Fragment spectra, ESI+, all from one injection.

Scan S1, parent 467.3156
95.086/20 [C7H11+]
119.086/18 [C9H11+]
133.101/14 [C10H13+]
145.101/17 [C11H13+]
159.117/18 [C12H15+]
173.132/19 [C13H17+]
175.148/22 [C13H19+]
187.148/41 [C14H19+]
199.148/20 [C15H19+]
201.164/33 [C15H21+]
203.143/36
213.164/16 [C16H21+]
229.159/19
403.300/34 [C29H39O+ (CH2O2 + H2O lost)]
421.310/44
431.294/22 [C30H39O2+ (2 H2O lost)]
449.305/60 [C30H41O3+ (H2O lost)]
467.315/100 [precursor]
Call: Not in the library, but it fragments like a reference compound (C=C(C)C1CCC2(C(=O)O)CCC3(C)C(CCC4C5(C)CCC(=O)C(C)(C)C5C(O)CC43C)C12) offset by -4.0313 = -H4. Likely C30H42O4, observed as [M+H]+. The formula is firmer than the structure. RT 305 s.

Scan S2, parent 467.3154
95.086/22 [C7H11+]
119.086/18 [C9H11+]
145.101/16 [C11H13+]
159.117/17 [C12H15+]
173.132/17 [C13H17+]
175.148/20 [C13H19+]
187.148/40 [C14H19+]
199.148/17 [C15H19+]
201.163/31 [C15H21+]
203.143/34 [C14H19O+]
213.163/15 [C16H21+]
215.143/14 [C15H19O+]
229.158/16 [C16H21O+]
403.299/36 [C29H39O+ (CH2O2 + H2O lost)]
421.310/48 [C29H41O2+ (CH2O2 lost)]
431.295/20 [C30H39O2+ (2 H2O lost)]
449.305/65 [C30H41O3+ (H2O lost)]
467.315/100 [precursor]
Call: The ion is C30H43O4+. RT 302 s.

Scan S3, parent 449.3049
119.086/10 [C9H11+]
133.101/9 [C10H13+]
145.101/9 [C11H13+]
159.117/12 [C12H15+]
173.132/11 [C13H17+]
175.148/14 [C13H19+]
187.148/17 [C14H19+]
197.132/11 [C15H17+]
199.148/16 [C15H19+]
201.164/15 [C15H21+]
203.143/9
211.148/10 [C16H19+]
213.164/10 [C16H21+]
229.159/8 [C16H21O+]
385.289/12 [C29H37+ (CH2O2 + H2O lost)]
403.299/34 [C29H39O+ (CH2O2 lost)]
431.294/23 [C30H39O2+ (H2O lost)]
449.305/100 [precursor]
Call: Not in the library, but it fragments like Dysolenticin B (CC(C)=CC1C=C(C2CCC3(C)C4=CCC5C(C)(C)C(=O)CCC5(C)C4CCC23C)C(=O)O1) offset by -2.0157 = -H2. So [M+H]+ of C30H40O3. Suggests two fewer hydrogens (one more ring or double bond). Treat the relationship as a lead only. Co-elutes with S1, which gives this ion as a fragment: possibly formed in the source. RT 305 s.

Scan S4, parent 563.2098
185.041/9 [C6H10NaO5+]
189.087/2
199.037/48 [C10H8NaO3+]
207.099/100 [C10H16NaO3+]
217.047/79 [C10H10NaO4+]
281.099/5 [C12H18NaO6+]
364.922/3
379.100/67 [C16H20NaO9+ (C10H16O3 lost)]
383.146/56 [C20H24NaO6+ (C6H12O6 lost)]
401.157/32 [C20H26NaO7+ (C6H10O5 lost)]
467.076/2
469.134/2
511.231/3
563.209/90 [precursor]
Call: Ion C26H36NaO12+, likely [M+Na]+ of C26H36O12; structure open. RT 307 s.
Chance of each structure for C26H36O12 [M+Na]+: 0.18 C=CC1C(OC2OC(CO)C(O)C(O)C2O)OC=C2C(=O)OC(OC(=O)C(C)=CCCC(C)=CCO)CC21; 0.12 CC(=CCO)CCC=C(C)C(=O)OCC1=CCC2(O)C(C=O)=COC(OC3OC(CO)C(O)C(O)C3O)C12 (in silico); 0.04 Menthiafolin, C=CC1C(OC2OC(CO)C(O)C(O)C2O)OC=C2C(=O)OC(OC(=O)C(C)=CCCC(C)(O)C=C)CC21; 0.66 other

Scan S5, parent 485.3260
95.050/23 [C6H7O+]
95.086/42 [C7H11+]
119.086/25 [C9H11+]
159.117/24 [C12H15+]
173.132/25 [C13H17+]
175.148/28 [C13H19+]
185.132/24 [C14H17+]
187.148/78 [C14H19+]
201.164/60 [C15H21+]
203.143/100 [C14H19O+]
205.158/25 [C14H21O+]
217.159/29 [C15H21O+]
403.299/30 [C29H39O+ (CH6O4 lost)]
421.310/46 [C29H41O2+ (CH2O2 + H2O lost)]
439.321/55 [C29H43O3+ (CH2O2 lost)]
449.305/35 [C30H41O3+ (2 H2O lost)]
467.315/50 [C30H43O4+ (H2O lost)]
485.326/80 [precursor]
Call: The ion is C30H45O5+. RT 307 s.

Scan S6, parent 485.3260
95.086/39 [C7H11+]
119.086/27 [C9H11+]
159.117/23 [C12H15+]
173.132/24 [C13H17+]
175.148/24 [C13H19+]
185.132/24 [C14H17+]
187.148/81 [C14H19+]
199.148/24 [C15H19+]
201.164/55 [C15H21+]
203.143/100 [C14H19O+]
205.159/27 [C14H21O+]
217.159/33 [C15H21O+]
403.299/30 [C29H39O+ (CH6O4 lost)]
421.310/47 [C29H41O2+ (CH2O2 + H2O lost)]
439.320/50 [C29H43O3+ (CH2O2 lost)]
449.305/34 [C30H41O3+ (2 H2O lost)]
467.315/43 [C30H43O4+ (H2O lost)]
485.326/83 [precursor]
Call: The ion is C30H45O5+. RT 301 s.

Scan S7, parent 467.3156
95.086/9 [C7H11+]
159.117/9 [C12H15+]
173.133/9 [C13H17+]
175.148/12 [C13H19+]
187.148/22 [C14H19+]
199.148/12 [C15H19+]
201.164/20 [C15H21+]
203.143/19 [C14H19O+]
215.143/9 [C15H19O+]
217.159/9 [C15H21O+]
229.158/9 [C16H21O+]
385.288/9 [C29H37+ (CH6O4 lost)]
403.300/23 [C29H39O+ (CH2O2 + H2O lost)]
421.310/34 [C29H41O2+ (CH2O2 lost)]
431.294/15 [C30H39O2+ (2 H2O lost)]
437.303/9 [C29H41O3+ (CH2O lost)]
449.305/46 [C30H41O3+ (H2O lost)]
467.315/100 [precursor]
Call: The ion is C30H43O4+. RT 304 s.

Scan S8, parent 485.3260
95.086/40 [C7H11+]
119.086/24 [C9H11+]
173.133/26 [C13H17+]
175.148/29 [C13H19+]
185.132/27 [C14H17+]
187.148/82 [C14H19+]
199.148/25 [C15H19+]
201.164/54 [C15H21+]
203.143/100 [C14H19O+]
205.159/27 [C14H21O+]
213.164/26 [C16H21+]
217.158/35 [C15H21O+]
403.300/31 [C29H39O+ (CH6O4 lost)]
421.309/44 [C29H41O2+ (CH2O2 + H2O lost)]
439.321/57
449.304/32 [C30H41O3+ (2 H2O lost)]
467.315/44 [C30H43O4+ (H2O lost)]
485.326/90 [precursor]
Call: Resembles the [M+H]+ spectrum of a known compound (C=C(C)C1CCC2(C(=O)O)CCC3(C)C(CCC4C5(C)CCC(=O)C(C)(C)C5C(O)CC43C)C12, m/z 471.3469); the precursor differs by +O -H2. So [M+H]+ of C30H44O5. Treat the relationship as a lead only. RT 304 s.

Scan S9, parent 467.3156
95.086/25 [C7H11+]
119.086/18 [C9H11+]
159.117/21 [C12H15+]
173.132/17 [C13H17+]
175.148/28 [C13H19+]
187.148/38 [C14H19+]
199.148/21 [C15H19+]
201.164/33 [C15H21+]
203.143/35 [C14H19O+]
213.163/19 [C16H21+]
215.143/18 [C15H19O+]
217.159/18 [C15H21O+]
229.159/17 [C16H21O+]
403.299/35 [C29H39O+ (CH2O2 + H2O lost)]
421.310/49 [C29H41O2+ (CH2O2 lost)]
431.294/23 [C30H39O2+ (2 H2O lost)]
449.305/64 [C30H41O3+ (H2O lost)]
467.315/100 [precursor]
Call: The ion is C30H43O4+. RT 302 s.

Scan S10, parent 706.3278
75.045/3
85.029/3
93.070/8 [C7H9+]
109.065/3
121.101/18 [C9H13+]
127.039/3
135.080/10 [C9H11O+]
139.112/12 [C9H15O+]
145.049/2
149.096/5 [C10H13O+]
153.091/13 [C9H13O2+]
159.044/2
163.075/29 [C10H11O2+]
167.107/28 [C10H15O2+]
179.069/3
181.086/100 [C10H13O3+]
303.131/2
311.150/2
Call: Ion C32H52NO16+, likely [M+NH4]+ of C32H48O16; structure open. Likely class: Prenol lipids. RT 304 s.

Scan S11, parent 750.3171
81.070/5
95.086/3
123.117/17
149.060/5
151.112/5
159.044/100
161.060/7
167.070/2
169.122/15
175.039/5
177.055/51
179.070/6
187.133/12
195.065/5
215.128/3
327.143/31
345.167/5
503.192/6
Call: Unassigned. RT 304 s.

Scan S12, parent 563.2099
120.990/2
171.041/3 [C9H8NaO2+]
185.041/3 [C6H10NaO5+]
199.036/18 [C10H8NaO3+]
203.052/1
207.099/13 [C10H16NaO3+]
217.047/13 [C10H10NaO4+]
235.057/4 [C10H12NaO5+]
281.099/5 [C12H18NaO6+]
355.149/4
373.162/2
379.100/9 [C16H20NaO9+ (C10H16O3 lost)]
383.073/1
383.146/39 [C20H24NaO6+ (C6H12O6 lost)]
401.157/67 [C20H26NaO7+ (C6H10O5 lost)]
444.213/1
545.198/2
563.209/100 [precursor]
Call: Ion C26H36NaO12+, likely [M+Na]+ of C26H36O12; structure open. RT 301 s.
Chance of each structure for C26H36O12 [M+Na]+: 0.18 C=CC1C(OC2OC(CO)C(O)C(O)C2O)OC=C2C(=O)OC(OC(=O)C(C)=CCCC(C)=CCO)CC21; 0.12 CC(=CCO)CCC=C(C)C(=O)OCC1=CCC2(O)C(C=O)=COC(OC3OC(CO)C(O)C(O)C3O)C12 (in silico); 0.04 Menthiafolin, C=CC1C(OC2OC(CO)C(O)C(O)C2O)OC=C2C(=O)OC(OC(=O)C(C)=CCCC(C)(O)C=C)CC21; 0.66 other

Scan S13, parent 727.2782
183.041/1
185.042/2
201.052/17 [C10H10NaO3+]
203.052/29 [C6H12NaO6+]
219.063/6 [C10H12NaO4+]
363.105/12 [C16H20NaO8+]
369.152/34 [C16H26NaO8+]
381.115/100 [C16H22NaO9+]
385.146/1
727.277/15 [precursor]
Call: Ion C32H48NaO17+, likely [M+Na]+ of C32H48O17; structure open. RT 305 s.

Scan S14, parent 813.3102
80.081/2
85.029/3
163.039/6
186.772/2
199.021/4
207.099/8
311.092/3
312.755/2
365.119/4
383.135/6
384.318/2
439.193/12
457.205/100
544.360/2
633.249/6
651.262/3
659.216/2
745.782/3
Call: No confident match or formula. RT 313 s.

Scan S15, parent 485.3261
95.049/24 [C6H7O+]
95.086/38 [C7H11+]
119.086/27 [C9H11+]
173.133/22 [C13H17+]
175.148/27 [C13H19+]
185.132/25 [C14H17+]
187.148/83 [C14H19+]
199.148/26 [C15H19+]
201.164/57 [C15H21+]
203.143/100 [C14H19O+]
205.159/23 [C14H21O+]
217.158/32 [C15H21O+]
403.300/24 [C29H39O+ (CH6O4 lost)]
421.309/46 [C29H41O2+ (CH2O2 + H2O lost)]
439.320/39 [C29H43O3+ (CH2O2 lost)]
449.305/34 [C30H41O3+ (2 H2O lost)]
467.316/47 [C30H43O4+ (H2O lost)]
485.327/83 [precursor]
Call: The ion is C30H45O5+. RT 305 s.

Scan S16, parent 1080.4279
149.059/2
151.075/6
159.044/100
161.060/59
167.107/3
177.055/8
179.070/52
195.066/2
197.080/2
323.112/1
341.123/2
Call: Unassigned. RT 306 s.

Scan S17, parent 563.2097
67.025/2
143.837/3
199.037/11 [C10H8NaO3+]
207.099/12 [C10H16NaO3+]
207.840/3
217.047/11 [C10H10NaO4+]
373.162/4 [C19H26NaO6+ (C7H10O6 lost)]
379.101/8
383.146/31 [C20H24NaO6+ (C6H12O6 lost)]
401.157/62 [C20H26NaO7+ (C6H10O5 lost)]
463.814/3
533.593/3
563.210/100 [precursor]
Call: Ion C26H36NaO12+, likely [M+Na]+ of C26H36O12; structure open. Likely class: Prenol lipids. RT 302 s.
Chance of each structure for C26H36O12 [M+Na]+: 0.18 C=CC1C(OC2OC(CO)C(O)C(O)C2O)OC=C2C(=O)OC(OC(=O)C(C)=CCCC(C)=CCO)CC21; 0.12 CC(=CCO)CCC=C(C)C(=O)OCC1=CCC2(O)C(C=O)=COC(OC3OC(CO)C(O)C(O)C3O)C12 (in silico); 0.04 Menthiafolin, C=CC1C(OC2OC(CO)C(O)C(O)C2O)OC=C2C(=O)OC(OC(=O)C(C)=CCCC(C)(O)C=C)CC21; 0.66 other

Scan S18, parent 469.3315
95.049/21
119.086/20 [C9H11+]
159.117/18 [C12H15+]
163.148/17 [C12H19+]
175.148/20 [C13H19+]
177.164/20 [C13H21+]
187.148/50 [C14H19+]
189.164/50 [C14H21+]
199.148/24 [C15H19+]
201.163/32 [C15H21+]
203.179/26 [C15H23+]
217.159/45 [C15H21O+]
235.169/55 [C15H23O2+]
405.315/54 [C29H41O+ (CH2O2 + H2O lost)]
423.326/60 [C29H43O2+ (CH2O2 lost)]
433.310/24 [C30H41O2+ (2 H2O lost)]
451.320/54 [C30H43O3+ (H2O lost)]
469.331/100 [precursor]
Call: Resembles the [M+H]+ spectrum of Dysolenticin B (CC(C)=CC1C=C(C2CCC3(C)C4=CCC5C(C)(C)C(=O)CCC5(C)C4CCC23C)C(=O)O1, m/z 451.3207); the precursor differs by +H2O. Ion formula C30H45O4+. The link is tentative. RT 314 s.

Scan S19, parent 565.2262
133.029/4 [C8H5O2+]
165.054/3 [C9H9O3+]
167.070/12 [C9H11O3+]
171.041/3
181.049/4 [C9H9O4+]
191.071/4 [C11H11O3+]
199.036/13 [C10H8NaO3+]
209.115/13 [C10H18NaO3+]
217.047/12 [C10H10NaO4+]
235.058/2
329.100/4 [C16H18NaO6+]
357.168/4 [C19H26NaO5+]
375.177/6 [C19H28NaO6+ (C7H10O6 lost)]
379.100/6 [C16H20NaO9+ (C10H18O3 lost)]
385.157/6
403.172/68 [C20H28NaO7+ (C6H10O5 lost)]
447.415/3
565.225/100 [precursor]
Call: Ion C26H38NaO12+, likely [M+Na]+ of C26H38O12; structure open. RT 310 s.

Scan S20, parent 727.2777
142.949/1
183.042/3
201.052/20 [C10H10NaO3+]
203.052/29 [C6H12NaO6+]
219.062/6 [C10H12NaO4+]
226.223/1
363.104/10 [C16H20NaO8+]
369.151/17 [C16H26NaO8+]
381.115/100 [C16H22NaO9+]
385.146/1
727.277/15 [precursor]
Call: Ion C32H48NaO17+, likely [M+Na]+ of C32H48O17; structure open. RT 307 s.

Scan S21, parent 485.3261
95.050/25 [C6H7O+]
95.086/38 [C7H11+]
159.117/26 [C12H15+]
173.133/23 [C13H17+]
175.148/24 [C13H19+]
185.132/31 [C14H17+]
187.148/88 [C14H19+]
199.148/24 [C15H19+]
201.164/58 [C15H21+]
203.143/100 [C14H19O+]
205.159/29 [C14H21O+]
403.299/37 [C29H39O+ (CH6O4 lost)]
421.309/47 [C29H41O2+ (CH2O2 + H2O lost)]
423.329/24
439.321/46 [C29H43O3+ (CH2O2 lost)]
449.305/28 [C30H41O3+ (2 H2O lost)]
467.315/48 [C30H43O4+ (H2O lost)]
485.326/95 [precursor]
Call: The ion is C30H45O5+. RT 306 s.

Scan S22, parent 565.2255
120.989/2
167.070/2
171.041/2
185.042/2
191.070/1
199.036/17 [C10H8NaO3+]
203.052/1
209.115/12 [C10H18NaO3+]
217.047/12 [C10H10NaO4+]
235.057/2
281.100/4 [C12H18NaO6+]
357.167/4 [C19H26NaO5+]
375.177/5 [C19H28NaO6+ (C7H10O6 lost)]
379.099/9 [C16H20NaO9+ (C10H18O3 lost)]
385.162/7 [C20H26NaO6+ (C6H12O6 lost)]
403.172/80 [C20H28NaO7+ (C6H10O5 lost)]
537.232/1
565.225/100 [precursor]
Call: Ion C26H38NaO12+, likely [M+Na]+ of C26H38O12; structure open. RT 309 s.

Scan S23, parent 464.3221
71.050/11 [C4H7O+]
81.071/24 [C6H9+]
95.086/28 [C7H11+]
105.070/15 [C8H9+]
107.086/17 [C8H11+]
109.101/30 [C8H13+]
119.086/42 [C9H11+]
123.117/17 [C9H15+]
127.112/31 [C8H15O+]
133.101/32 [C10H13+]
135.117/65 [C10H15+]
143.107/16 [C8H15O2+]
147.117/25 [C11H15+]
153.128/18 [C10H17O+]
161.132/18 [C12H17+]
203.180/100 [C15H23+]
221.190/92 [C15H25O+]
288.057/27
Call: Ion C23H46NO8+, likely [M+NH4]+ of C23H42O8; structure open. RT 312 s.

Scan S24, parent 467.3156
95.086/22 [C7H11+]
119.086/16 [C9H11+]
159.117/23 [C12H15+]
161.132/19 [C12H17+]
173.132/20 [C13H17+]
175.148/15 [C13H19+]
187.148/39 [C14H19+]
199.148/22 [C15H19+]
201.164/39 [C15H21+]
203.143/32
213.163/17 [C16H21+]
217.159/19 [C15H21O+]
229.160/16
403.299/42 [C29H39O+ (CH2O2 + H2O lost)]
421.310/48
431.294/19 [C30H39O2+ (2 H2O lost)]
449.305/62 [C30H41O3+ (H2O lost)]
467.315/100 [precursor]
Call: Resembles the [M+H]+ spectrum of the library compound (C=C(C)C1CCC2(C(=O)O)CCC3(C)C(CCC4C5(C)CCC(=O)C(C)(C)C5C(O)CC43C)C12, m/z 471.3469); the precursor differs by -H4. Formula C30H42O4, [M+H]+. The scaffold is a hypothesis. May be an in-source fragment of S21. RT 306 s.

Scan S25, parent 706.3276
75.045/2
81.070/2
85.029/2
93.070/7 [C7H9+]
109.065/3
121.101/25 [C9H13+]
123.117/2
127.039/2
135.080/8 [C9H11O+]
139.112/10 [C9H15O+]
145.050/3
149.096/5 [C10H13O+]
153.091/13 [C9H13O2+]
163.075/27 [C10H11O2+]
167.107/29 [C10H15O2+]
181.086/100 [C10H13O3+]
311.150/3
329.161/3
Call: Ion C32H52NO16+, likely [M+NH4]+ of C32H48O16; structure open. Likely class: Prenol lipids. RT 303 s.

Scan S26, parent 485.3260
71.050/22 [C4H7O+]
85.029/32 [C4H5O2+]
95.086/16 [C7H11+]
133.101/13 [C10H13+]
173.133/15 [C13H17+]
175.148/16 [C13H19+]
177.055/100 [C10H9O3+]
187.148/41 [C14H19+]
199.148/16 [C15H19+]
201.164/32 [C15H21+]
203.143/46 [C14H19O+]
205.159/14 [C14H21O+]
217.158/15 [C15H21O+]
421.310/17 [C29H41O2+ (CH2O2 + H2O lost)]
439.320/28 [C29H43O3+ (CH2O2 lost)]
449.305/16 [C30H41O3+ (2 H2O lost)]
467.316/20 [C30H43O4+ (H2O lost)]
485.326/39 [precursor]
Call: The ion is C30H45O5+. Likely class: Prenol lipids. RT 309 s.

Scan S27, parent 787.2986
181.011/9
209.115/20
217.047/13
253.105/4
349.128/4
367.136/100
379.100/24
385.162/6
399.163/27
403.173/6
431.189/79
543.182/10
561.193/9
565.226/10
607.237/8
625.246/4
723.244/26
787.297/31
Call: No annotation. RT 301 s.

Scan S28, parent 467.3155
95.086/23 [C7H11+]
107.086/15 [C8H11+]
119.086/17 [C9H11+]
145.101/17 [C11H13+]
159.117/21 [C12H15+]
173.132/19 [C13H17+]
175.148/20 [C13H19+]
187.148/33 [C14H19+]
199.148/20 [C15H19+]
201.164/29 [C15H21+]
203.143/34
217.158/16 [C15H21O+]
229.159/18
403.299/35 [C29H39O+ (CH2O2 + H2O lost)]
421.309/49
431.294/21 [C30H39O2+ (2 H2O lost)]
449.305/58 [C30H41O3+ (H2O lost)]
467.315/100 [precursor]
Call: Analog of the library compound (C=C(C)C1CCC2(C(=O)O)CCC3(C)C(CCC4C5(C)CCC(=O)C(C)(C)C5C(O)CC43C)C12); mass difference -4.0313, -H4. Formula C30H42O4, [M+H]+. Treat the relationship as a lead only. May be an in-source fragment of S26. RT 307 s.

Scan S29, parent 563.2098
120.990/4 [C4H2NaO3+]
131.049/1
171.041/2
185.042/10 [C6H10NaO5+]
189.052/3
189.088/4
199.036/62 [C10H8NaO3+]
203.052/3
207.099/100 [C10H16NaO3+]
217.047/88 [C10H10NaO4+]
281.099/9 [C12H18NaO6+]
355.151/4
365.136/1
369.154/2
379.100/72 [C16H20NaO9+ (C10H16O3 lost)]
383.146/56 [C20H24NaO6+ (C6H12O6 lost)]
401.157/39 [C20H26NaO7+ (C6H10O5 lost)]
563.210/96 [precursor]
Call: Ion C26H36NaO12+, likely [M+Na]+ of C26H36O12; structure open. Likely class: Prenol lipids. RT 306 s.
Chance of each structure for C26H36O12 [M+Na]+: 0.18 C=CC1C(OC2OC(CO)C(O)C(O)C2O)OC=C2C(=O)OC(OC(=O)C(C)=CCCC(C)=CCO)CC21; 0.12 CC(=CCO)CCC=C(C)C(=O)OCC1=CCC2(O)C(C=O)=COC(OC3OC(CO)C(O)C(O)C3O)C12 (in silico); 0.04 Menthiafolin, C=CC1C(OC2OC(CO)C(O)C(O)C2O)OC=C2C(=O)OC(OC(=O)C(C)=CCCC(C)(O)C=C)CC21; 0.66 other

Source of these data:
Source: Rotheca myricoides
Acquired on: Orbitrap Fusion
Setting: botanical garden, adult live plants
Material: leaf
Project: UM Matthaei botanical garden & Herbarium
Tags: Plant peptides
Repository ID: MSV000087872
